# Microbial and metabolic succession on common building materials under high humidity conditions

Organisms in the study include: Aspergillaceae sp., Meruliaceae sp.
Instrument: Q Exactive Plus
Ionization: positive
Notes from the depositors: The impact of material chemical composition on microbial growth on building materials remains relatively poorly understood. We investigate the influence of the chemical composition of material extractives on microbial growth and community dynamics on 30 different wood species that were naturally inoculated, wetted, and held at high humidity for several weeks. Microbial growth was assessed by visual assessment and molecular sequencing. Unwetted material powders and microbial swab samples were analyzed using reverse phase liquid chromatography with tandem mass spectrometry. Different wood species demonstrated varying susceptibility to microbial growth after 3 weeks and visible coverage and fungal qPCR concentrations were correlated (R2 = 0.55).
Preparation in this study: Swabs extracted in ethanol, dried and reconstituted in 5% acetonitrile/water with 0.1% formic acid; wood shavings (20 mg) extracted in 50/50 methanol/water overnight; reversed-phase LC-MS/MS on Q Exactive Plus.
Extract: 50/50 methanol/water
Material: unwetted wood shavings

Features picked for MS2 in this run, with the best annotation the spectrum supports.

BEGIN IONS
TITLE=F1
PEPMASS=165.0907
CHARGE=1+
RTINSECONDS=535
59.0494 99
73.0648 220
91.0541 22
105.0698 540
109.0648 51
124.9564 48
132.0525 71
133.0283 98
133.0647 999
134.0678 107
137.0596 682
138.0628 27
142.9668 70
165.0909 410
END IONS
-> Composition C10H13O2+; not identified further. Likely class: Phenols.
Peak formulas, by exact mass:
  59.0494 = C3H7O+
  73.0648 = C4H9O+ loss of C6H4O
  105.0698 = C8H9+ loss of C2H4O2
  109.0648 = C7H9O+ loss of C3H4O
  133.0647 = C9H9O+ loss of CH4O
  137.0596 = C8H9O2+ loss of C2H4
  165.0909 = C10H13O2+ (precursor)

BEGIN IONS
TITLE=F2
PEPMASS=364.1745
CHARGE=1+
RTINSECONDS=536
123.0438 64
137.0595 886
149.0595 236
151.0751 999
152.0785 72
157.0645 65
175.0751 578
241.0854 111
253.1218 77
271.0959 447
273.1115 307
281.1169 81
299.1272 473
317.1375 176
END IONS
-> C19H26NO6+; most likely C19H22O6 as [M+NH4]+. No structure assigned.
Structure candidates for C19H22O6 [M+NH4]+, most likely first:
  Cedrusin, COc1cc(C2Oc3c(O)cc(CCCO)cc3C2CO)ccc1O 0.09
  COc1cc(C2Oc3cc(CCCO)ccc3OC2CO)ccc1O 0.05
  not listed 0.86
Peak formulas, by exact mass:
  123.0438 = C7H7O2+
  137.0595 = C8H9O2+
  149.0595 = C9H9O2+
  151.0751 = C9H11O2+
  157.0645 = C11H9O+
  175.0751 = C11H11O2+
  253.1218 = C17H17O2+
  271.0959 = C16H15O4+ loss of C3H11NO2
  273.1115 = C16H17O4+ loss of C3H9NO2
  281.1169 = C18H17O3+ loss of CH9NO3
  299.1272 = C18H19O4+ loss of CH7NO2
  317.1375 = C18H21O5+ loss of CH5NO

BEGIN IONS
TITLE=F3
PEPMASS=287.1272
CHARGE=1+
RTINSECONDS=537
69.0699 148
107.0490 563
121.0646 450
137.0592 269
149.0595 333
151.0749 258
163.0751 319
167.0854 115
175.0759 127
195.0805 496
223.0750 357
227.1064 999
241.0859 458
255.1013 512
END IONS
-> Composition C17H19O4+; not identified further.
Peak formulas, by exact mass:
  69.0699 = C5H9+
  107.0490 = C7H7O+
  121.0646 = C8H9O+
  137.0592 = C8H9O2+
  149.0595 = C9H9O2+
  151.0749 = C9H11O2+
  163.0751 = C10H11O2+
  167.0854 = C13H11+
  175.0759 = C11H11O2+
  195.0805 = C14H11O+ loss of C3H8O3
  223.0750 = C15H11O2+ loss of C2H8O2
  227.1064 = C15H15O2+ loss of C2H4O2
  241.0859 = C15H13O3+ loss of C2H6O
  255.1013 = C16H15O3+ loss of CH4O

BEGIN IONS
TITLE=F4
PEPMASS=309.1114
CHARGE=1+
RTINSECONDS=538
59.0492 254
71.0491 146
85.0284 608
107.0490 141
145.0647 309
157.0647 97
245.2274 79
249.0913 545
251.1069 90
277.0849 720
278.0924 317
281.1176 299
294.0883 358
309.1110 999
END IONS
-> Composition C19H17O4+; not identified further.
Peak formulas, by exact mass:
  59.0492 = C3H7O+
  71.0491 = C4H7O+
  85.0284 = C4H5O2+
  107.0490 = C7H7O+
  145.0647 = C10H9O+
  157.0647 = C11H9O+
  249.0913 = C17H13O2+ loss of C2H4O2
  251.1069 = C17H15O2+ loss of C2H2O2
  277.0849 = C18H13O3+ loss of CH4O
  278.0924 = C18H14O3+•
  281.1176 = C18H17O3+ loss of CO
  294.0883 = C18H14O4+•
  309.1110 = C19H17O4+ (precursor)

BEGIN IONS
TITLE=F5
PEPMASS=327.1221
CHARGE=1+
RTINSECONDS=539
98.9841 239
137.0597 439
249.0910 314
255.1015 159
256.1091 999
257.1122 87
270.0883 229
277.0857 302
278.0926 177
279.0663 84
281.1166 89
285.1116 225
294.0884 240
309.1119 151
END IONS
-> Composition C19H19O5+; not identified further.
Peak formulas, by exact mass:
  137.0597 = C8H9O2+
  249.0910 = C17H13O2+ loss of C2H6O3
  255.1015 = C16H15O3+ loss of C3H4O2
  256.1091 = C16H16O3+•
  270.0883 = C16H14O4+•
  277.0857 = C18H13O3+ loss of CH6O2
  278.0926 = C18H14O3+•
  281.1166 = C18H17O3+ loss of CH2O2
  285.1116 = C17H17O4+ loss of C2H2O
  294.0884 = C18H14O4+•
  309.1119 = C19H17O4+ loss of H2O

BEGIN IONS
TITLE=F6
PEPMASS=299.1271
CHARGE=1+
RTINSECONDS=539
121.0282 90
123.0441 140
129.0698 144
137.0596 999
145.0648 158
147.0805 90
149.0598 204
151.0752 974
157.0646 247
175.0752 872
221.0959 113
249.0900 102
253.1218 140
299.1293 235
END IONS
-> Composition C18H19O4+; not identified further. Co-elutes with F2, which gives this ion as a fragment: possibly formed in the source.
Peak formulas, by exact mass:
  121.0282 = C7H5O2+
  123.0441 = C7H7O2+
  129.0698 = C10H9+
  137.0596 = C8H9O2+
  145.0648 = C10H9O+
  147.0805 = C10H11O+
  149.0598 = C9H9O2+
  151.0752 = C9H11O2+
  157.0646 = C11H9O+
  175.0752 = C11H11O2+
  221.0959 = C16H13O+ loss of C2H6O3
  249.0900 = C17H13O2+ loss of CH6O2
  253.1218 = C17H17O2+ loss of CH2O2
  299.1293 = C18H19O4+ (precursor)

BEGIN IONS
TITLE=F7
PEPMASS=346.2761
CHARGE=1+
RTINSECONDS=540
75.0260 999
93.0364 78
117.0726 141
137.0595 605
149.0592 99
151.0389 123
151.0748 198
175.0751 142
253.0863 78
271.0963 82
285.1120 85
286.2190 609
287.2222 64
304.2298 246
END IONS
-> Not annotated.

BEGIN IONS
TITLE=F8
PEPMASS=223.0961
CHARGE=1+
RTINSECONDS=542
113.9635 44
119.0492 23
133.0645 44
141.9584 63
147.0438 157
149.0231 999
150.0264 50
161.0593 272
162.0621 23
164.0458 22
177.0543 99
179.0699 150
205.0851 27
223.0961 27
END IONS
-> Composition C12H15O4+; not identified further. Likely class: Benzene and substituted derivatives.
Peak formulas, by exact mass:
  133.0645 = C9H9O+ loss of C3H6O3
  147.0438 = C9H7O2+ loss of C3H8O2
  149.0231 = C8H5O3+ loss of C4H10O
  161.0593 = C10H9O2+ loss of C2H6O2
  177.0543 = C10H9O3+ loss of C2H6O
  179.0699 = C10H11O3+ loss of C2H4O
  223.0961 = C12H15O4+ (precursor)

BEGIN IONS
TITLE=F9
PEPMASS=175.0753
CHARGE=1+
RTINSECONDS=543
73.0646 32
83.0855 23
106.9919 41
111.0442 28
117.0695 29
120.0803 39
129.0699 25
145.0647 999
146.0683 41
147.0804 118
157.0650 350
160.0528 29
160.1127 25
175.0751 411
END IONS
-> Composition C11H11O2+; not identified further.
Peak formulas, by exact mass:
  145.0647 = C10H9O+ loss of CH2O
  147.0804 = C10H11O+ loss of CO
  157.0650 = C11H9O+ loss of H2O
  175.0751 = C11H11O2+ (precursor)

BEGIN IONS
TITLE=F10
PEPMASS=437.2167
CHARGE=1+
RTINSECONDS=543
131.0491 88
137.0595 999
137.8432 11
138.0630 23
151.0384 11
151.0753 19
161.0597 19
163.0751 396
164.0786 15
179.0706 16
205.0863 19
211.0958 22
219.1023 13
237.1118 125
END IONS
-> C23H33O8+; most likely C23H32O8 as [M+H]+. No structure assigned.
Structure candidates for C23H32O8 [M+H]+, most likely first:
  CCC(OC(CO)Cc1ccc(O)c(OC)c1)C(OC)c1cc(OC)c(O)c(OC)c1 0.21
  not listed 0.79
Peak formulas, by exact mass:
  131.0491 = C9H7O+
  137.0595 = C8H9O2+
  163.0751 = C10H11O2+
  237.1118 = C13H17O4+

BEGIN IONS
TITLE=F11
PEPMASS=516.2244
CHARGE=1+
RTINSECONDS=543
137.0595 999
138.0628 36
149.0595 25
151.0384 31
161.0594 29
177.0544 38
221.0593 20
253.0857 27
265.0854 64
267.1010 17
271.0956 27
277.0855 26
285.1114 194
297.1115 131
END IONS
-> C27H34NO9+; most likely C27H30O9 as [M+NH4]+. No structure assigned.
Structure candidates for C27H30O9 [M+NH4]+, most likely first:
  COc1cc(C(CO)C(O)c2cc(OC)c3c(c2)C(CO)C(c2ccc(O)c(OC)c2)O3)ccc1O 0.45
  not listed 0.55
Peak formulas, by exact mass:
  137.0595 = C8H9O2+
  265.0854 = C17H13O3+
  285.1114 = C17H17O4+
  297.1115 = C18H17O4+

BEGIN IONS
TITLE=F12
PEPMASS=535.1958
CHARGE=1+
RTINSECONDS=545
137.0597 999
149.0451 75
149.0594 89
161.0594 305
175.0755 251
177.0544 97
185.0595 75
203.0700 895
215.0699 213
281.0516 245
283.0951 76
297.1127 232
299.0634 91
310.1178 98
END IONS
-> Composition C30H31O9+; not identified further.
Peak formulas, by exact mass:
  137.0597 = C8H9O2+
  149.0451 = C5H9O5+
  149.0594 = C9H9O2+
  161.0594 = C10H9O2+
  175.0755 = C11H11O2+
  177.0544 = C10H9O3+
  185.0595 = C12H9O2+
  203.0700 = C12H11O3+
  215.0699 = C13H11O3+
  283.0951 = C17H15O4+
  297.1127 = C18H17O4+
